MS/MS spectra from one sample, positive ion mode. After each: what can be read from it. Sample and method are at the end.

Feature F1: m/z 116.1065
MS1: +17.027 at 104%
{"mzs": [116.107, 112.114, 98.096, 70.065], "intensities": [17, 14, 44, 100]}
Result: Ion formula C6H14NO+; adduct and structure open. (p = 1.00). It comes off at 529 s. CE 35.
Fragment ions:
m/z 116.107 precursor
m/z 98.096 C6H12N+
m/z 70.065 C4H8N+

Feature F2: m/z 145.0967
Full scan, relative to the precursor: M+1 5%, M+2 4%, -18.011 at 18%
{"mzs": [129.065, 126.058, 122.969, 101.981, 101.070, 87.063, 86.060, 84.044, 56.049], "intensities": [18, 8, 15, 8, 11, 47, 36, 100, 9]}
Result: Ion formula C6H13N2O2+; adduct and structure open. (p = 1.00). It comes off at 523 s. CE 35.
Fragment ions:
m/z 129.065 C5H9N2O2+
m/z 101.070 C4H9N2O+
m/z 86.060 C4H8NO+
m/z 84.044 C4H6NO+
m/z 56.049 C3H6N+

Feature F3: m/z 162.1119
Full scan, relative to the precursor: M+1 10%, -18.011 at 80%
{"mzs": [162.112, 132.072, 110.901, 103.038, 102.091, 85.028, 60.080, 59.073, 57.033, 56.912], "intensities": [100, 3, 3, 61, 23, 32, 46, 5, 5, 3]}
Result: Ion formula C7H16NO3+; adduct and structure open. Likely class: Organonitrogen compounds. (p = 1.00). It comes off at 516 s. CE 35.
Fragment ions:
m/z 162.112 precursor
m/z 103.038 C4H7O3+
m/z 102.091 C5H12NO+
m/z 85.028 C4H5O2+
m/z 60.080 C3H10N+
m/z 57.033 C3H5O+

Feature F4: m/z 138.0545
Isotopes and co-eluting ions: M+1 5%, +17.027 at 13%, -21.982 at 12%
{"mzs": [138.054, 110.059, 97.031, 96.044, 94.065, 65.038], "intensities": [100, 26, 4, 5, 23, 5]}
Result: Ion formula C7H8NO2+; adduct and structure open. (p = 1.00). It comes off at 528 s. CE 35.
Fragment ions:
m/z 138.054 precursor
m/z 110.059 C6H8NO+
m/z 96.044 C5H6NO+
m/z 94.065 C6H8N+
m/z 65.038 C5H5+

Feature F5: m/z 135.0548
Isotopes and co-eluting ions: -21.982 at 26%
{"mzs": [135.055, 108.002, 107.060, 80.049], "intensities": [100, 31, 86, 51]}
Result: Ion formula C7H7N2O+; adduct and structure open. (p = 1.00). It comes off at 526 s. CE 35.
Fragment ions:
m/z 135.055 precursor
m/z 107.060 C6H7N2+
m/z 80.049 C5H6N+

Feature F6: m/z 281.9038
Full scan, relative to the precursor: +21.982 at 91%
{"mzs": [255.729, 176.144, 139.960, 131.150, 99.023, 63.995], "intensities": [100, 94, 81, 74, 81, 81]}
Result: Unassigned. It comes off at 496 s. CE 35.

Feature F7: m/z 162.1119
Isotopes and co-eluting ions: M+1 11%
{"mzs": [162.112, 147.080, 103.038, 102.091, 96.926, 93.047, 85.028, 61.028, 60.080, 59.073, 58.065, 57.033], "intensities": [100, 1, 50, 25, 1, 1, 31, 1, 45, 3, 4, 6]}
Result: Ion formula C7H16NO3+; adduct and structure open. (p = 1.00). It comes off at 522 s. CE 35.
Fragment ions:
m/z 162.112 precursor
m/z 103.038 C4H7O3+
m/z 102.091 C5H12NO+
m/z 85.028 C4H5O2+
m/z 60.080 C3H10N+
m/z 58.065 C3H8N+
m/z 57.033 C3H5O+

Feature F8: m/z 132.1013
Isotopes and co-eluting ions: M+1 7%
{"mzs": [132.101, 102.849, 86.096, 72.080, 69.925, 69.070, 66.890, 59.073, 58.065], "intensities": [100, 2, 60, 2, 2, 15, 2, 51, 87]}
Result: Ion formula C6H14NO2+; adduct and structure open. (p = 1.00). It comes off at 503 s. CE 35.
Chance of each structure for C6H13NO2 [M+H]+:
Alanine betaine, CC(C(=O)[O-])[N+](C)(C)C (0.27)
none of these (0.73)
Fragment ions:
m/z 132.101 precursor
m/z 86.096 C5H12N+
m/z 69.070 C5H9+
m/z 58.065 C3H8N+

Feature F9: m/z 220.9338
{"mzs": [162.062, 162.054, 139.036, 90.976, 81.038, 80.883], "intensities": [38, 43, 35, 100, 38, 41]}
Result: Not annotated. It comes off at 525 s. CE 35.

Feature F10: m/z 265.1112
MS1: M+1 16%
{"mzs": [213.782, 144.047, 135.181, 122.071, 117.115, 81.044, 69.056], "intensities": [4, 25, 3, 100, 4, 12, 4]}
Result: Ion formula C12H17N4OS+; adduct and structure open. Likely class: Diazines. (p = 1.00). It comes off at 516 s. CE 35.
Fragment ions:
m/z 144.047 C6H10NOS+
m/z 122.071 C6H8N3+
m/z 81.044 C4H5N2+

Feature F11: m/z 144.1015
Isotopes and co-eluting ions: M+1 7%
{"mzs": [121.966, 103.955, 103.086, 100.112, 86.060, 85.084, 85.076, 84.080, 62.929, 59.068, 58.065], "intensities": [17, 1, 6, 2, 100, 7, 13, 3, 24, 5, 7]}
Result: Ion formula C7H14NO2+; adduct and structure open. (p = 0.99). It comes off at 499 s. CE 35.
Fragment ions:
m/z 86.060 C4H8NO+
m/z 58.065 C3H8N+

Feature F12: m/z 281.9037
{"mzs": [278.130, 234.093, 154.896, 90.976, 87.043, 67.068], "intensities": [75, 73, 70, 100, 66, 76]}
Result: Unknown. It comes off at 510 s. CE 35.

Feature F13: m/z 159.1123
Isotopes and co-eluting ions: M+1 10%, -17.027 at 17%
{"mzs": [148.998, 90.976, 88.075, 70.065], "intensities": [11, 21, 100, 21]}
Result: Ion C7H15N2O2+, likely [M+H]+ of C7H14N2O2; structure open. (p = 0.92). It comes off at 524 s. CE 35.
Fragment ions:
m/z 88.075 C4H10NO+
m/z 70.065 C4H8N+

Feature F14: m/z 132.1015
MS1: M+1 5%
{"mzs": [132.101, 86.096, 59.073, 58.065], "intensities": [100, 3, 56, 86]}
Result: Ion formula C6H14NO2+; adduct and structure open. (p = 1.00). It comes off at 498 s. CE 35.
Chance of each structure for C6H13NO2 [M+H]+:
Alanine betaine, CC(C(=O)[O-])[N+](C)(C)C (0.27)
none of these (0.73)
Fragment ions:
m/z 132.101 precursor
m/z 58.065 C3H8N+

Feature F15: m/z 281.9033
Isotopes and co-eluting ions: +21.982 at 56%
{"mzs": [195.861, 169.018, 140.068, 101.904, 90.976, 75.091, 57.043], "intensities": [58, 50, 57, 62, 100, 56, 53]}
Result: Not annotated. It comes off at 506 s. CE 35.

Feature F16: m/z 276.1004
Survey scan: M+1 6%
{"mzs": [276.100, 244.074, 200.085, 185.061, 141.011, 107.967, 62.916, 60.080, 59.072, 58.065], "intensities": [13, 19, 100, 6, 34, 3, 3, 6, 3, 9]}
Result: Formula only (level 4): C10H17N3O4S, [M+H]+. It comes off at 528 s. CE 35.
Fragment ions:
m/z 276.100 precursor
m/z 244.074 C9H14N3O3S+
m/z 200.085 C8H14N3OS+
m/z 141.011 C5H5N2OS+
m/z 60.080 C3H10N+
m/z 58.065 C3H8N+

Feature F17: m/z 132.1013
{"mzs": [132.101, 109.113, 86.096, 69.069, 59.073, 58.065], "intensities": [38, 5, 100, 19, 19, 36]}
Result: Ion C6H14NO2+, likely [M+H]+ of C6H13NO2; structure open. (p = 0.90). It comes off at 507 s. CE 35.
Chance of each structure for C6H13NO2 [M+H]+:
Alanine betaine, CC(C(=O)[O-])[N+](C)(C)C (0.25)
Leucine, CC(C)CC(N)C(=O)O (0.06)
Isoleucine, CCC(C)C(N)C(=O)O (0.06)
none of these (0.63)
Fragment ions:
m/z 132.101 precursor
m/z 86.096 C5H12N+
m/z 69.069 C5H9+
m/z 58.065 C3H8N+

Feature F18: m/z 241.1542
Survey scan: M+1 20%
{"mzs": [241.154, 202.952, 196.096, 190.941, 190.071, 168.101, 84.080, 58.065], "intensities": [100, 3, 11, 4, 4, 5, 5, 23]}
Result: Ion formula C12H21N2O3+; adduct and structure open. Likely class: Carboxylic acids and derivatives. (p = 1.00). It comes off at 520 s. CE 35.
Chance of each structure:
N,N-dimethyl-prolyl-proline, C[N+]1(C)CCCC1C(=O)N1CCCC1C(=O)O as [M]+ (0.30)
CN(C)CCC=CC(=O)N1CCCC1C(=O)O as [M+H]+ (in silico) (0.03)
none of these (0.67)
Fragment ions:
m/z 241.154 precursor
m/z 196.096 C10H14NO3+
m/z 168.101 C9H14NO2+
m/z 84.080 C5H10N+
m/z 58.065 C3H8N+

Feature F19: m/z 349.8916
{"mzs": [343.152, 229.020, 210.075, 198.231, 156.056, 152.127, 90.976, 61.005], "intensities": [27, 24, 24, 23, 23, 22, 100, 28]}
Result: Unassigned. It comes off at 519 s. CE 35.

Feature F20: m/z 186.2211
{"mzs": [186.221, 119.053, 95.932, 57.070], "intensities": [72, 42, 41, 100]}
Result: Ion formula C12H28N+; adduct and structure open. Likely class: Organonitrogen compounds. (p = 0.99). It comes off at 528 s. CE 35.
Fragment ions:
m/z 186.221 precursor
m/z 57.070 C4H9+

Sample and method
Species: Homo sapiens
Instrument: Obitrap ID-X Tribrid
Method: HILIC, positive ESI, metabolomics
Material: tibial bone
Time: 219 days post-mortem
Clinical group: deceased body donor
Decomposition stage: Skeletonised
Project: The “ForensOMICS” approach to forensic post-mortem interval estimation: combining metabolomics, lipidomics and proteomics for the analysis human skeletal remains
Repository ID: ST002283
